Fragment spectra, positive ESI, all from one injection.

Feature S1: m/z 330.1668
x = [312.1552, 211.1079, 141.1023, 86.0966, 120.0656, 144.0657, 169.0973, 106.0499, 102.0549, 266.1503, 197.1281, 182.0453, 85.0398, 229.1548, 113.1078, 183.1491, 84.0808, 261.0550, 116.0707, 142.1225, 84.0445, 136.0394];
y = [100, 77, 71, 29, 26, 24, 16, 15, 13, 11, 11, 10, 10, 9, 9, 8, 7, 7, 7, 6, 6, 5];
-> Likely formula C14H23N3O6 ([M+H]+, ion C14H24N3O6+). Estimated probability 0.93. It comes off at 1.5 min.
Peaks:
  312.1552 = C14H22N3O5+ (loss of H2O)
  266.1503 = C13H20N3O3+ (loss of CH2O2 + H2O)
  229.1548 = C11H21N2O3+
  211.1079 = C10H15N2O3+
  197.1281 = C10H17N2O2+
  183.1491 = C10H19N2O+
  182.0453 = C8H8NO4+
  169.0973 = C8H13N2O2+
  144.0657 = C6H10NO3+
  142.1225 = C8H16NO+
  141.1023 = C7H13N2O+
  136.0394 = C7H6NO2+
  120.0656 = C4H10NO3+
  116.0707 = C5H10NO2+
  113.1078 = C6H13N2+
  106.0499 = C3H8NO3+
  102.0549 = C4H8NO2+
  86.0966 = C5H12N+
  85.0398 = C3H5N2O+
  84.0808 = C5H10N+
  84.0445 = C4H6NO+

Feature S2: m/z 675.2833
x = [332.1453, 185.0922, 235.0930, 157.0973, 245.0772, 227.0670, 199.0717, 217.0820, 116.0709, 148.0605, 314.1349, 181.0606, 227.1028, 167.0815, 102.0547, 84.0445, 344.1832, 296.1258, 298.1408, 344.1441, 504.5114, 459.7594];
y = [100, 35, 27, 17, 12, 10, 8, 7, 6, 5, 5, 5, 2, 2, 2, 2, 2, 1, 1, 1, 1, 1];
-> Composition C27H43N6O14+; not identified further. Class: Polypeptides. Estimated probability 0.99. It comes off at 1.4 min.
Peaks:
  332.1453 = C13H22N3O7+
  314.1349 = C13H20N3O6+
  245.0772 = C9H13N2O6+
  217.0820 = C8H13N2O5+
  199.0717 = C8H11N2O4+
  185.0922 = C8H13N2O3+
  181.0606 = C8H9N2O3+
  157.0973 = C7H13N2O2+
  148.0605 = C5H10NO4+
  116.0709 = C5H10NO2+

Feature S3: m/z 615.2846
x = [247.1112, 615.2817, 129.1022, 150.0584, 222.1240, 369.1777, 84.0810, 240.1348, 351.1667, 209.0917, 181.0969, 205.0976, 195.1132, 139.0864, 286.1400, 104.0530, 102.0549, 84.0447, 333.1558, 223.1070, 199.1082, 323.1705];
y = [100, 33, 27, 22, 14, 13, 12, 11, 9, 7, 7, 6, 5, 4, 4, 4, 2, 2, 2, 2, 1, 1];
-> Likely formula C26H42N6O9S ([M+H]+, ion C26H43N6O9S+). Estimated probability 0.96. It comes off at 1.4 min.
Candidates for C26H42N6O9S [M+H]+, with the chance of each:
  CSCCC(NC(=O)C1CCCN1C(=O)C(CCC(=O)O)NC(=O)C(CCCCN)NC(=O)C1CCC(=O)N1)C(=O)O (in silico), p=0.23
  not listed, p=0.77
Peaks:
  615.2817 = C26H43N6O9S+ (precursor)
  369.1777 = C16H25N4O6+
  286.1400 = C12H20N3O5+
  240.1348 = C11H18N3O3+
  222.1240 = C11H16N3O2+
  209.0917 = C10H13N2O3+
  205.0976 = C11H13N2O2+
  195.1132 = C10H15N2O2+
  181.0969 = C9H13N2O2+
  150.0584 = C5H12NO2S+
  139.0864 = C7H11N2O+
  129.1022 = C6H13N2O+
  104.0530 = C4H10NS+
  84.0810 = C5H10N+

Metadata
Organism or sample type: Bacillus
Acquired on: Q Exactive
Setting: 37 C incubation
Medium: M solid medium
Strain: 6639
Study: Bacillus 6639
Tags: Bacillus 6639
Accession: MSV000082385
